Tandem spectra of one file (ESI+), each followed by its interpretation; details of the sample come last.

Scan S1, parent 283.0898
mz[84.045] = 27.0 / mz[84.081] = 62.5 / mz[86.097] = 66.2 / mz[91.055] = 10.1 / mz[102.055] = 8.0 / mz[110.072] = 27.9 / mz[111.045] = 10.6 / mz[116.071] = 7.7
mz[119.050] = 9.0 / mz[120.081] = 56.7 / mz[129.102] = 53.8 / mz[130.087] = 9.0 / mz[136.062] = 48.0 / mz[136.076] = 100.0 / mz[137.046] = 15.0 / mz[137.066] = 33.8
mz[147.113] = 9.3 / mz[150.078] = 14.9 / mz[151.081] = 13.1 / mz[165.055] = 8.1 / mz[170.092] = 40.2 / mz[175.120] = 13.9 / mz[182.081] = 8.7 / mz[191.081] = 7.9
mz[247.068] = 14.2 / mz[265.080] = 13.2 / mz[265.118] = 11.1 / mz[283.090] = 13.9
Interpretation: Likely formula C10H16N2O6 ([M+Na]+, ion C10H16N2NaO6+). Class: Carboxylic acids and derivatives. This ion alone may not settle the call. Retention time: 0.6 min.
Peak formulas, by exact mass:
- 84.045 C4H6NO+
- 84.081 C5H10N+
- 86.097 C5H12N+
- 91.055 C7H7+
- 102.055 C4H8NO2+
- 111.045 C6H7O2+
- 116.071 C5H10NO2+
- 119.050 C8H7O+
- 120.081 C8H10N+
- 129.102 C6H13N2O+
- 130.087 C6H12NO2+
- 136.076 C8H10NO+
- 147.113 C6H15N2O2+
- 165.055 C9H9O3+
- 182.081 C9H12NO3+
- 265.080 C10H14N2NaO5+ loss of H2O
- 283.090 C10H16N2NaO6+ (precursor)

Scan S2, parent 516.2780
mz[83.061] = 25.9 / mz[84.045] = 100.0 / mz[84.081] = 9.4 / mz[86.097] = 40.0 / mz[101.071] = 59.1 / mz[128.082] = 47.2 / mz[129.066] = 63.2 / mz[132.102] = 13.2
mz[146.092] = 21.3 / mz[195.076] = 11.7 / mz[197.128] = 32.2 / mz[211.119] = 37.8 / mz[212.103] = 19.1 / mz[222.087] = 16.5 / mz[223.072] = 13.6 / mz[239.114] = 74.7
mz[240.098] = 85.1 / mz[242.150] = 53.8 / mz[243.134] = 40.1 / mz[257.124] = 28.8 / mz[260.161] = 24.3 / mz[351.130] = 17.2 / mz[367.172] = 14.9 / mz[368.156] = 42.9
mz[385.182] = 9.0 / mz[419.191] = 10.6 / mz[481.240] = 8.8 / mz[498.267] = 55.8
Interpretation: Likely formula C21H37N7O8 ([M+H]+, ion C21H38N7O8+). Class: Polypeptides. Retention time: 2.3 min.
Candidates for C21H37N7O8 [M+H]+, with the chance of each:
- CC(C)CC(NC(=O)C(CCC(N)=O)NC(=O)C(CCC(N)=O)NC(=O)C(N)CCC(N)=O)C(=O)O (in silico), p=7%
- CCC(C)C(NC(=O)C(CCC(N)=O)NC(=O)C(CCC(N)=O)NC(=O)C(N)CCC(N)=O)C(=O)O (in silico), p=5%
- something else, p=88%
Peak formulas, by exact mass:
- 83.061 C4H7N2+
- 84.045 C4H6NO+
- 84.081 C5H10N+
- 86.097 C5H12N+
- 101.071 C4H9N2O+
- 128.082 C5H10N3O+
- 129.066 C5H9N2O2+
- 132.102 C6H14NO2+
- 146.092 C5H12N3O2+
- 195.076 C9H11N2O3+
- 197.128 C10H17N2O2+
- 211.119 C9H15N4O2+
- 212.103 C9H14N3O3+
- 222.087 C10H12N3O3+
- 223.072 C10H11N2O4+
- 239.114 C10H15N4O3+
- 240.098 C10H14N3O4+
- 242.150 C11H20N3O3+
- 243.134 C11H19N2O4+
- 260.161 C11H22N3O4+
- 367.172 C15H23N6O5+
- 368.156 C15H22N5O6+
- 385.182 C15H25N6O6+
- 481.240 C21H33N6O7+ loss of H2O + NH3
- 498.267 C21H36N7O7+ loss of H2O

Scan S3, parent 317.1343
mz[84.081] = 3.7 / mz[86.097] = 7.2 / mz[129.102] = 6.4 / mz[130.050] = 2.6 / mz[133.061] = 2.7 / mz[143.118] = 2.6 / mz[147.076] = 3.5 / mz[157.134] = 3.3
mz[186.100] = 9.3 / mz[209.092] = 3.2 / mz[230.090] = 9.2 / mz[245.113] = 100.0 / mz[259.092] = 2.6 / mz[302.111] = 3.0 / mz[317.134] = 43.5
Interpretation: Likely formula C13H20N2O7 ([M+H]+, ion C13H21N2O7+). Class: Carboxylic acids and derivatives. Retention time: 1.0 min.
Peak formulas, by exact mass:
- 86.097 C5H12N+
- 129.102 C6H13N2O+
- 245.113 C10H17N2O5+ loss of C3H4O2
- 317.134 C13H21N2O7+ (precursor)

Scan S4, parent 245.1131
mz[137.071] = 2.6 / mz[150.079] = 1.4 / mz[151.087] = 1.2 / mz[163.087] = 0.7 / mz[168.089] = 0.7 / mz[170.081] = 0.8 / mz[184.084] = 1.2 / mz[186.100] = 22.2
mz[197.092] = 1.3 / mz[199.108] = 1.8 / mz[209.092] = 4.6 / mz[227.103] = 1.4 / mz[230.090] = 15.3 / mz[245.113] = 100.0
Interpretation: Composition C10H17N2O5+; not identified further. Class: Carboxylic acids and derivatives. Retention time: 0.6 min.
Peak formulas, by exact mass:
- 137.071 C7H9N2O+
- 151.087 C8H11N2O+ loss of C2H6O4
- 197.092 C9H13N2O3+ loss of CH4O2
- 199.108 C9H15N2O3+ loss of CH2O2
- 209.092 C10H13N2O3+ loss of 2 H2O
- 227.103 C10H15N2O4+ loss of H2O
- 230.090 C9H14N2O5+•
- 245.113 C10H17N2O5+ (precursor)

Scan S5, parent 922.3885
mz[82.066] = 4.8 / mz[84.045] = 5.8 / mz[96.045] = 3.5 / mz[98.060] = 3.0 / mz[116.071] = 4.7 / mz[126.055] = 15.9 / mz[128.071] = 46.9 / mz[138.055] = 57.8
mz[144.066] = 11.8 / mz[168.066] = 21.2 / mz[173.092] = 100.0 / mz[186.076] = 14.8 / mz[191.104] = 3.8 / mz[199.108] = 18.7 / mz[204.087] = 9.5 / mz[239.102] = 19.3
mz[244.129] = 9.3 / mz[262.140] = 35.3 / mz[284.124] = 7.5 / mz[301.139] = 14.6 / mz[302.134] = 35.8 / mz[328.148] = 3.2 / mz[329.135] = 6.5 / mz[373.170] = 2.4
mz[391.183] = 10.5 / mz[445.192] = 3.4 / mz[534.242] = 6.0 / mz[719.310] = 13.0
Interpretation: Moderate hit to (NAG)(anNAM)-AemA, CC(=O)NC1C(OC2C3COC(O3)C(NC(C)=O)C2OC(C)C(=O)NC(C)C(=O)NC(CCC(=O)NC(CCCC(N)C(=O)O)C(=O)NC(C)C(=O)O)C(=O)O)OC(CO)C(O)C1O; C37H59N7O20 as [M+H]+. The formula is firmer than the structure. Belongs to Carboxylic acids and derivatives. Retention time: 2.4 min.
Peak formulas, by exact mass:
- 98.060 C5H8NO+
- 116.071 C5H10NO2+
- 126.055 C6H8NO2+
- 128.071 C6H10NO2+
- 138.055 C7H8NO2+
- 144.066 C6H10NO3+
- 168.066 C8H10NO3+
- 173.092 C7H13N2O3+
- 186.076 C8H12NO4+
- 199.108 C9H15N2O3+
- 204.087 C8H14NO5+
- 239.102 C11H15N2O4+
- 244.129 C10H18N3O4+
- 262.140 C10H20N3O5+
- 284.124 C12H18N3O5+
- 301.139 C13H21N2O6+
- 302.134 C12H20N3O6+
- 391.183 C15H27N4O8+
- 719.310 C29H47N6O15+

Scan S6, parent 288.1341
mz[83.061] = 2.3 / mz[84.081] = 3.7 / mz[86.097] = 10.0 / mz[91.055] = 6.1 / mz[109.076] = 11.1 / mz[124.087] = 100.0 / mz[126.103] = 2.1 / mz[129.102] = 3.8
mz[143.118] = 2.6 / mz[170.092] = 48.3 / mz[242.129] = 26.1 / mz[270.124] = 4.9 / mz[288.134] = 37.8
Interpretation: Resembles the [M+H]+ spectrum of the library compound (O=C(Cc1ccccc1)NC(Cc1cnc[nH]1)C(=O)O, m/z 274.1186); the precursor differs by +CH2. So [M+H]+ of C15H17N3O3. Most simply one more CH2 (methylated form or homolog), position undetermined. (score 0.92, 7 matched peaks). Retention time: 2.6 min.
Peak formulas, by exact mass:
- 83.061 C4H7N2+
- 91.055 C7H7+
- 109.076 C6H9N2+
- 124.087 C6H10N3+
- 126.103 C6H12N3+
- 170.092 C7H12N3O2+
- 242.129 C14H16N3O+ loss of CH2O2
- 270.124 C15H16N3O2+ loss of H2O
- 288.134 C15H18N3O3+ (precursor)

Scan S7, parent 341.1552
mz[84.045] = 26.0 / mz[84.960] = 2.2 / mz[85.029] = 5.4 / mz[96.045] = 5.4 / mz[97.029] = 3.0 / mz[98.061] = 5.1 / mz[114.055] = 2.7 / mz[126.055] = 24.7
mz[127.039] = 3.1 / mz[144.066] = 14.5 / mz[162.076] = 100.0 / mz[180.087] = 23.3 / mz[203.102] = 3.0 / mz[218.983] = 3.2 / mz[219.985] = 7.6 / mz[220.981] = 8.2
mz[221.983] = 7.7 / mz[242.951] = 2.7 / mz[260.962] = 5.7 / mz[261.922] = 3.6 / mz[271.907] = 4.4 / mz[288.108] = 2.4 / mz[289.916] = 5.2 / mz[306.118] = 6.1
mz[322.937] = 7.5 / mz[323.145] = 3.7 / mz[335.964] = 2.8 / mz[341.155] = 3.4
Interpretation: Likely formula C12H24N2O9 ([M+H]+, ion C12H25N2O9+). Retention time: 0.5 min.
Peak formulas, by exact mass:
- 84.045 C4H6NO+
- 85.029 C4H5O2+
- 96.045 C5H6NO+
- 98.061 C5H8NO+
- 126.055 C6H8NO2+
- 144.066 C6H10NO3+
- 162.076 C6H12NO4+
- 180.087 C6H14NO5+
- 306.118 C12H20NO8+ loss of H2O + NH3
- 341.155 C12H25N2O9+ (precursor)

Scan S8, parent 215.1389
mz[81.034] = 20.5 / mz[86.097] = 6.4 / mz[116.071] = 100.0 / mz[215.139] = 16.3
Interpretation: Composition C10H19N2O3+; not identified further. Class: Carboxylic acids and derivatives. Possibly formed in the source. Retention time: 1.1 min.
Peak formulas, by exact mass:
- 81.034 C5H5O+
- 86.097 C5H12N+
- 116.071 C5H10NO2+ loss of C5H9NO
- 215.139 C10H19N2O3+ (precursor)

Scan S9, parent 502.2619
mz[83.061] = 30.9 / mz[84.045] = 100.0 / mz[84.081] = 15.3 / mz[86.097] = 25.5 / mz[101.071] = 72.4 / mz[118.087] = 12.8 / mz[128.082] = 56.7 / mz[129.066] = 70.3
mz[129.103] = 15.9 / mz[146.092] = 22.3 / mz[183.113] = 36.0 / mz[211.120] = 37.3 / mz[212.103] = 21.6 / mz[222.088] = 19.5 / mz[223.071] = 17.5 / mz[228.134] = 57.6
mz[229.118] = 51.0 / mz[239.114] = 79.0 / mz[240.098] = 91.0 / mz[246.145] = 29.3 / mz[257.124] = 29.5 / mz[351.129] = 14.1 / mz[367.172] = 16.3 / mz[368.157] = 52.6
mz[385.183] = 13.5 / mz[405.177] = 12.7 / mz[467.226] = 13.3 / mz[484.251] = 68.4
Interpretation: Likely formula C20H35N7O8 ([M+H]+, ion C20H36N7O8+). Class: Polypeptides. Retention time: 1.2 min.
Candidates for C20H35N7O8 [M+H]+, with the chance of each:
- CC(C)C(NC(=O)C(CCC(N)=O)NC(=O)C(CCC(N)=O)NC(=O)C(N)CCC(N)=O)C(=O)O (in silico), p=17%
- something else, p=83%
Peak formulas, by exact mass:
- 83.061 C4H7N2+
- 84.045 C4H6NO+
- 84.081 C5H10N+
- 86.097 C5H12N+
- 101.071 C4H9N2O+
- 118.087 C5H12NO2+
- 128.082 C5H10N3O+
- 129.066 C5H9N2O2+
- 129.103 C6H13N2O+
- 146.092 C5H12N3O2+
- 183.113 C9H15N2O2+
- 211.120 C11H17NO3+•
- 212.103 C9H14N3O3+
- 222.088 C10H12N3O3+
- 223.071 C10H11N2O4+
- 228.134 C10H18N3O3+
- 229.118 C10H17N2O4+
- 239.114 C10H15N4O3+
- 240.098 C10H14N3O4+
- 246.145 C10H20N3O4+
- 257.124 C10H17N4O4+
- 367.172 C15H23N6O5+
- 368.157 C15H22N5O6+
- 385.183 C15H25N6O6+
- 405.177 C19H25N4O6+ loss of CH11N3O2
- 467.226 C20H31N6O7+ loss of H2O + NH3
- 484.251 C20H34N7O7+ loss of H2O

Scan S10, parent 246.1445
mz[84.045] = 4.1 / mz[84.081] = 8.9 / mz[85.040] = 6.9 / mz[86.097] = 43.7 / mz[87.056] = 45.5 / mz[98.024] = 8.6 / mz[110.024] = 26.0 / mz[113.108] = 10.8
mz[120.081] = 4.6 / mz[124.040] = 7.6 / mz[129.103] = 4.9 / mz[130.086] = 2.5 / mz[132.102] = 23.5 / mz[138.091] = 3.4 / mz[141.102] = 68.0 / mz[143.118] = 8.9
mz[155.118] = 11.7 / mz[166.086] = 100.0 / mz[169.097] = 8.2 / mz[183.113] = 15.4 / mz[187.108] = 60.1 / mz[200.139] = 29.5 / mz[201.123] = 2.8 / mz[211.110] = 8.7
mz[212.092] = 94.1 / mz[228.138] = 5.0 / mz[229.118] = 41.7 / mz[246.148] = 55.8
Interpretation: Level 3: C10H19N3O4 | [M+H]+ | Asparaginyl-Isoleucine or isomer | CCC(C)C(NC(=O)C(N)CC(N)=O)C(=O)O. Belongs to Organic acids and derivatives > Carboxylic acids and derivatives. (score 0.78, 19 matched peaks). Retention time: 1.6 min.
Peak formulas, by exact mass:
- 86.097 C5H12N+
- 87.056 C3H7N2O+
- 110.024 C5H4NO2+
- 113.108 C6H13N2+
- 132.102 C6H14NO2+
- 141.102 C7H13N2O+
- 143.118 C7H15N2O+
- 155.118 C8H15N2O+ loss of C2H5NO3
- 166.086 C9H12NO2+ loss of CH8N2O2
- 169.097 C8H13N2O2+ loss of C2H7NO2
- 183.113 C9H15N2O2+ loss of CH5NO2
- 187.108 C8H15N2O3+ loss of C2H5NO
- 200.139 C9H18N3O2+ loss of CH2O2
- 201.123 C9H17N2O3+ loss of CH3NO
- 229.118 C10H17N2O4+ loss of NH3

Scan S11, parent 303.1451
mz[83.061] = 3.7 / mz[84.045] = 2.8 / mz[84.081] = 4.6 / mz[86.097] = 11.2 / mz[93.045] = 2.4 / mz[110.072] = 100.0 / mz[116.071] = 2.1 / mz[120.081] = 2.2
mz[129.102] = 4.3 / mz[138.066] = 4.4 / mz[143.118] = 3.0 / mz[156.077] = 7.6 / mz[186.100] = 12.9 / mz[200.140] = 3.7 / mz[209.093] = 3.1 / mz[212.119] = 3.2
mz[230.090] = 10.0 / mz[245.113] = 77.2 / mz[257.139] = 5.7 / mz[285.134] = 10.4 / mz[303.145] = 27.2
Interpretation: Likely formula C15H18N4O3 ([M+H]+, ion C15H19N4O3+). Class: Carboxylic acids and derivatives. Retention time: 1.2 min.
Candidates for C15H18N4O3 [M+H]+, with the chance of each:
- Histidinyl-Phenylalanine, NC(Cc1cnc[nH]1)C(=O)NC(Cc1ccccc1)C(=O)O, p=34%
- Phe-his, NC(Cc1ccccc1)C(=O)NC(Cc1cnc[nH]1)C(=O)O, p=4%
- something else, p=62%
Peak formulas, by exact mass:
- 84.081 C5H10N+
- 86.097 C5H12N+
- 110.072 C5H8N3+
- 129.102 C6H13N2O+
- 138.066 C6H8N3O+
- 156.077 C6H10N3O2+
- 257.139 C14H17N4O+ loss of CH2O2
- 285.134 C15H17N4O2+ loss of H2O
- 303.145 C15H19N4O3+ (precursor)

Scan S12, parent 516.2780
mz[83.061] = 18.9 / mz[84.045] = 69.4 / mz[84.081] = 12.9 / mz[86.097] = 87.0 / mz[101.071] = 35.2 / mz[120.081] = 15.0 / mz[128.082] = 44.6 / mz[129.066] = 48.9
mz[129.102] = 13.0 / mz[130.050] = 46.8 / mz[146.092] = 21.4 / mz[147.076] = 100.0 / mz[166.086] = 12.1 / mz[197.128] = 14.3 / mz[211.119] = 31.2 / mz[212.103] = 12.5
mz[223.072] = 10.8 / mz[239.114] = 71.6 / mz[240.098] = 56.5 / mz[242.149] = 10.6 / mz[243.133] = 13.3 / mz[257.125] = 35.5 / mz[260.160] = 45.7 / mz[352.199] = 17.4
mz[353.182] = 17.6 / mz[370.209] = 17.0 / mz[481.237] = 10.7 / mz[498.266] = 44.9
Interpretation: Likely formula C21H37N7O8 ([M+H]+, ion C21H38N7O8+). Class: Polypeptides. Retention time: 1.3 min.
Peak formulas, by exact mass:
- 83.061 C4H7N2+
- 84.045 C4H6NO+
- 84.081 C5H10N+
- 86.097 C5H12N+
- 101.071 C4H9N2O+
- 120.081 C8H10N+
- 128.082 C5H10N3O+
- 129.066 C5H9N2O2+
- 129.102 C6H13N2O+
- 130.050 C5H8NO3+
- 146.092 C5H12N3O2+
- 147.076 C5H11N2O3+
- 166.086 C9H12NO2+
- 197.128 C10H17N2O2+
- 211.119 C9H15N4O2+
- 212.103 C9H14N3O3+
- 223.072 C10H11N2O4+
- 239.114 C10H15N4O3+
- 240.098 C10H14N3O4+
- 242.149 C9H18N6O2+•
- 243.133 C11H19N2O4+
- 257.125 C10H17N4O4+
- 260.160 C11H22N3O4+
- 352.199 C16H26N5O4+
- 353.182 C16H25N4O5+
- 370.209 C16H28N5O5+
- 498.266 C21H36N7O7+ loss of H2O

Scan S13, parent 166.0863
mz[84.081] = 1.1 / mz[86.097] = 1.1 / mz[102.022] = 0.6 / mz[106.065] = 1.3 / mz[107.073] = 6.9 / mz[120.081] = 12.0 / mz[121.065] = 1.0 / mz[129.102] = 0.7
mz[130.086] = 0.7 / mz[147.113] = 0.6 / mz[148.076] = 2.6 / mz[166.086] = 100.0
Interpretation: Likely formula C9H11NO2 ([M+H]+, ion C9H12NO2+). Retention time: 0.8 min.
Candidates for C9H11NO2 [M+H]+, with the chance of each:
- 3-(4-Aminophenyl)propionic acid, Nc1ccc(CCC(=O)O)cc1, p=30%
- 3-(3H-azepin-7-yl)propanoic acid, O=C(O)CCC1=CC=CCC=N1, p=7%
- 3-(6-methyl-3-pyridinyl)propanoic acid, Cc1ccc(CCC(=O)O)cn1, p=6%
- something else, p=57%
Peak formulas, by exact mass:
- 84.081 C5H10N+ loss of C4H2O2
- 106.065 C7H8N+ loss of C2H4O2
- 107.073 C7H9N+•
- 120.081 C8H10N+ loss of CH2O2
- 121.065 C8H9O+ loss of CH3NO
- 148.076 C9H10NO+ loss of H2O
- 166.086 C9H12NO2+ (precursor)

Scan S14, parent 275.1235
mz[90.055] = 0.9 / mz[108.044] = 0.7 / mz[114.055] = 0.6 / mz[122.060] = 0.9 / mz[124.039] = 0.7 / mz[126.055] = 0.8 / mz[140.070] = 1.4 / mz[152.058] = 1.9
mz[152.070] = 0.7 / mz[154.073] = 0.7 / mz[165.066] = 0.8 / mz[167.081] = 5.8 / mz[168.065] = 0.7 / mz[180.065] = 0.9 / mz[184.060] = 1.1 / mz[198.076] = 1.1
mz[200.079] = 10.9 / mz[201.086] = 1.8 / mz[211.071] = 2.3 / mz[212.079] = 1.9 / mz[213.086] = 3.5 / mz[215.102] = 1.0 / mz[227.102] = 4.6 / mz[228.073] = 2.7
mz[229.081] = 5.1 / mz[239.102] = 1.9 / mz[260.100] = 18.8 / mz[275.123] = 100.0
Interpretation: Likely formula C11H18N2O6 ([M+H]+, ion C11H19N2O6+). Retention time: 0.6 min.
Peak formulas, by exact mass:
- 90.055 C3H8NO2+
- 122.060 C7H8NO+
- 126.055 C6H8NO2+
- 140.070 C7H10NO2+
- 152.058 C7H8N2O2+•
- 165.066 C8H9N2O2+
- 167.081 C8H11N2O2+
- 180.065 C9H10NO3+ loss of C2H9NO3
- 184.060 C8H10NO4+ loss of C3H9NO2
- 198.076 C9H12NO4+ loss of C2H7NO2
- 200.079 C8H12N2O4+•
- 201.086 C8H13N2O4+ loss of C3H6O2
- 211.071 C9H11N2O4+ loss of C2H8O2
- 212.079 C9H12N2O4+•
- 213.086 C9H13N2O4+ loss of C2H6O2
- 215.102 C9H15N2O4+ loss of C2H4O2
- 227.102 C10H15N2O4+ loss of CH4O2
- 229.081 C9H13N2O5+ loss of C2H6O
- 239.102 C11H15N2O4+ loss of 2 H2O
- 260.100 C10H16N2O6+•
- 275.123 C11H19N2O6+ (precursor)

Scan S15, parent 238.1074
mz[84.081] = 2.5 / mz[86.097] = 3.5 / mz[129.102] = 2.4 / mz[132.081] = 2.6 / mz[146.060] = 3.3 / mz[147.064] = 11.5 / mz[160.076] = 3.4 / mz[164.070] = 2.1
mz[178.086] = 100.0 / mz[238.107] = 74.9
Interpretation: Likely formula C12H15NO4 ([M+H]+, ion C12H16NO4+). Retention time: 0.9 min.
Peak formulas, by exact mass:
- 178.086 C10H12NO2+ loss of C2H4O2
- 238.107 C12H16NO4+ (precursor)

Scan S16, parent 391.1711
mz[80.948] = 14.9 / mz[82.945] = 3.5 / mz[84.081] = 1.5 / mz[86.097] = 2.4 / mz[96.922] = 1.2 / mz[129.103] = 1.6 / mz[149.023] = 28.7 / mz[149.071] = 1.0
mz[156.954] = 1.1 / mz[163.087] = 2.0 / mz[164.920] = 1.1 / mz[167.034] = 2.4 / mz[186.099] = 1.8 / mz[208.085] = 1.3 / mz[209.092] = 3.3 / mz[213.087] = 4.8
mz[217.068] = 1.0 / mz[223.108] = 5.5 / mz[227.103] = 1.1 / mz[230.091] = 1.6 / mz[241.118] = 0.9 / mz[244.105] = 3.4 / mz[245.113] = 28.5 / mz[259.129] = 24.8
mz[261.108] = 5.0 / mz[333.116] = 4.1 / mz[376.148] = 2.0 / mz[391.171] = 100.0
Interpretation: Likely formula C16H26N2O9 ([M+H]+, ion C16H27N2O9+). Retention time: 0.8 min.
Peak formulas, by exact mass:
- 84.081 C5H10N+
- 86.097 C5H12N+
- 129.103 C6H13N2O+
- 149.023 C8H5O3+
- 163.087 C9H11N2O+
- 167.034 C8H7O4+
- 209.092 C10H13N2O3+
- 213.087 C9H13N2O4+
- 223.108 C11H15N2O3+
- 244.105 C10H16N2O5+•
- 245.113 C10H17N2O5+
- 259.129 C11H19N2O5+
- 261.108 C10H17N2O6+
- 391.171 C16H27N2O9+ (precursor)

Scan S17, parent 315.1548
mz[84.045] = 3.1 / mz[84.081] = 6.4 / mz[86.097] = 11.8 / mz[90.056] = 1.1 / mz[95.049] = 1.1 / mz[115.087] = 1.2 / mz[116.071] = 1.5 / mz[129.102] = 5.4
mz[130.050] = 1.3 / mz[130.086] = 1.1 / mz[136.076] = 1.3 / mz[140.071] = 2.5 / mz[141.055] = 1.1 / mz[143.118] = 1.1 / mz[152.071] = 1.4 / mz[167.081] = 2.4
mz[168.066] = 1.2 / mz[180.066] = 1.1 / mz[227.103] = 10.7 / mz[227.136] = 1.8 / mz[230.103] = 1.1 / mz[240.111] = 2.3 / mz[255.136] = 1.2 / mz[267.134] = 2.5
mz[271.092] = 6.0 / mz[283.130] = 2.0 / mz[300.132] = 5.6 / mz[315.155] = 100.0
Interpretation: Ion C14H23N2O6+; neutral C14H22N2O6, RDBE 5; structure open. Retention time: 1.8 min.
Peak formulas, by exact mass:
- 84.045 C4H6NO+
- 84.081 C5H10N+
- 86.097 C5H12N+
- 90.056 C3H8NO2+
- 95.049 C6H7O+
- 115.087 C5H11N2O+
- 116.071 C5H10NO2+
- 129.102 C6H13N2O+
- 130.050 C5H8NO3+
- 130.086 C6H12NO2+
- 136.076 C8H10NO+
- 140.071 C7H10NO2+
- 141.055 C7H9O3+
- 143.118 C7H15N2O+
- 152.071 C8H10NO2+
- 167.081 C8H11N2O2+
- 168.066 C8H10NO3+
- 180.066 C9H10NO3+
- 227.103 C10H15N2O4+ loss of C4H8O2
- 230.103 C10H16NO5+ loss of C4H7NO
- 240.111 C11H16N2O4+•
- 267.134 C13H19N2O4+ loss of CH4O2
- 271.092 C11H15N2O6+ loss of C3H8
- 283.130 C13H19N2O5+ loss of CH4O
- 300.132 C13H20N2O6+•
- 315.155 C14H23N2O6+ (precursor)

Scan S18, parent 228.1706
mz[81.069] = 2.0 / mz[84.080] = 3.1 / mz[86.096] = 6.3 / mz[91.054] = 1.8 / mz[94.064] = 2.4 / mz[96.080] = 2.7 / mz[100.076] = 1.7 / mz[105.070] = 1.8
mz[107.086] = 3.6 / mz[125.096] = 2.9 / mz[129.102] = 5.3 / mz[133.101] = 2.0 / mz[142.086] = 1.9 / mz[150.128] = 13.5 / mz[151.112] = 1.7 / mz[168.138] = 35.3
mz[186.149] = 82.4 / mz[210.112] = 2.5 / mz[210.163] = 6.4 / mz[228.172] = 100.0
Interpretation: Best ion formula, uncertain: C11H22N3O2+. Retention time: 2.6 min.
Peak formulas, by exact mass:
- 86.096 C5H12N+
- 107.086 C8H11+
- 129.102 C6H13N2O+ loss of C5H9NO
- 150.128 C10H16N+ loss of CH6N2O2
- 168.138 C10H18NO+ loss of CH4N2O
- 186.149 C10H20NO2+ loss of CH2N2
- 228.172 C11H22N3O2+ (precursor)

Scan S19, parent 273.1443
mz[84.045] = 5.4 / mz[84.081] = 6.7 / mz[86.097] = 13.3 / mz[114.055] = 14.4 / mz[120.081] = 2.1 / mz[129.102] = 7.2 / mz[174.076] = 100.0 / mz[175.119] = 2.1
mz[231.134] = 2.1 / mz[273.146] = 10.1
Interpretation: Likely formula C12H20N2O5 ([M+H]+, ion C12H21N2O5+). Class: Carboxylic acids and derivatives. Retention time: 1.1 min.
Peak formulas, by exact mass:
- 84.045 C4H6NO+
- 84.081 C5H10N+
- 86.097 C5H12N+
- 114.055 C5H8NO2+
- 129.102 C6H13N2O+
- 174.076 C7H12NO4+ loss of C5H9NO
- 273.146 C12H21N2O5+ (precursor)

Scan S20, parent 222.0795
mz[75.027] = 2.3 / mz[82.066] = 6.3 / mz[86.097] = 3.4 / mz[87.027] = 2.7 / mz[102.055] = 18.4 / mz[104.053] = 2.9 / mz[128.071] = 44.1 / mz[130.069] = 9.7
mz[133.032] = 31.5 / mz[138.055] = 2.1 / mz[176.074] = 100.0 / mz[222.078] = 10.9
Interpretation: Likely formula C8H15NO4S ([M+H]+, ion C8H16NO4S+). Class: Carboxylic acids and derivatives. Retention time: 0.9 min.
Candidates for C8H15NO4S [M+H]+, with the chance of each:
- 2-(1-carboxyethylamino)-4-methylsulfanylbutanoic acid, CSCCC(NC(C)C(=O)O)C(=O)O, p=49%
- something else, p=51%
Peak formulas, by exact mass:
- 82.066 C5H8N+
- 102.055 C4H8NO2+
- 128.071 C6H10NO2+ loss of C2H6O2S
- 130.069 C6H12NS+ loss of C2H4O4
- 133.032 C5H9O2S+ loss of C3H7NO2
- 176.074 C7H14NO2S+ loss of CH2O2
- 222.078 C8H16NO4S+ (precursor)

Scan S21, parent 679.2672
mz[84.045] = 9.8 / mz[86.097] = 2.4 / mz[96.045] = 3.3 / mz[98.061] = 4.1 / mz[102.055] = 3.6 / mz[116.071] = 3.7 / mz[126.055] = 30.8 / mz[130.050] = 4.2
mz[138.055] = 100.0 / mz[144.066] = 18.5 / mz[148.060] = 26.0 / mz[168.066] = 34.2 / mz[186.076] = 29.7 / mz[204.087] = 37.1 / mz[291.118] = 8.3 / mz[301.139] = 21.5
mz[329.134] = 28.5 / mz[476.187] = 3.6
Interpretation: C27H42N4O16, seen as [M+H]+. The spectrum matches (NAG)(anNAM)-Ae, O=C(NC(CCC(=O)O)C(=O)O)C(C)NC(=O)C(C)OC1C(NC(C)=O)C2OCC(O2)C1OC1OC(CO)C(O)C(O)C1NC(C)=O (MSI level 2). Belongs to Carboxylic acids and derivatives. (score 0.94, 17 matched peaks). Retention time: 2.6 min.
Peak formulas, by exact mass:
- 84.045 C4H6NO+
- 96.045 C5H6NO+
- 98.061 C5H8NO+
- 102.055 C4H8NO2+
- 116.071 C5H10NO2+
- 126.055 C6H8NO2+
- 130.050 C5H8NO3+
- 138.055 C7H8NO2+
- 144.066 C6H10NO3+
- 148.060 C5H10NO4+ from *NC(CCC(=O)O)C(=O)O
- 168.066 C8H10NO3+
- 186.076 C8H12NO4+
- 204.087 C8H14NO5+ HexNAc oxonium
- 291.118 C11H19N2O7+ from *OC(C)C(=O)NC(C)C(=O)NC(CCC(=O)O)C(=O)O
- 301.139 C13H21N2O6+
- 329.134 C14H21N2O7+

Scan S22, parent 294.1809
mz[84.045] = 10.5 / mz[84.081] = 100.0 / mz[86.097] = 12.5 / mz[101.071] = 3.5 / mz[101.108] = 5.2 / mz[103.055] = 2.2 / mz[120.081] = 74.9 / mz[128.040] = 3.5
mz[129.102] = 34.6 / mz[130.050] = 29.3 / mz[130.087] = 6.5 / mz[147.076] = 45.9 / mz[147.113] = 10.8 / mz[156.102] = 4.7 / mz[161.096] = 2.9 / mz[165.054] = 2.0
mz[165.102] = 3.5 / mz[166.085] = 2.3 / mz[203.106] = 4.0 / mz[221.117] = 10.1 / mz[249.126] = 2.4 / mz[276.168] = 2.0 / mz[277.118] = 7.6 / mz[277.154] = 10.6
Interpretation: Likely formula C15H23N3O3 ([M+H]+, ion C15H24N3O3+). Class: Carboxylic acids and derivatives. Retention time: 1.3 min.
Candidates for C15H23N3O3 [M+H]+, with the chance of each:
- phenylalanyllysine, NCCCCC(NC(=O)C(N)Cc1ccccc1)C(=O)O, p=39%
- Lysylphenylalanine, NCCCCC(N)C(=O)NC(Cc1ccccc1)C(=O)O, p=25%
- NC(CCCCNC(=O)C(N)Cc1ccccc1)C(=O)O, p=3%
- something else, p=33%
Peak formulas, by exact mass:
- 84.045 C4H6NO+
- 84.081 C5H10N+
- 86.097 C5H12N+
- 101.108 C5H13N2+
- 120.081 C8H10N+
- 129.102 C6H13N2O+
- 130.050 C5H8NO3+
- 130.087 C6H12NO2+
- 147.076 C5H11N2O3+
- 147.113 C6H15N2O2+
- 156.102 C8H14NO2+
- 221.117 C13H17O3+ loss of C2H7N3
- 277.154 C15H21N2O3+ loss of NH3

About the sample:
Source given for the study: environmental samples
MS platform: Q Exactive
Material: seawater dissolved organic matter
Extract: PPL solid-phase extraction
Title: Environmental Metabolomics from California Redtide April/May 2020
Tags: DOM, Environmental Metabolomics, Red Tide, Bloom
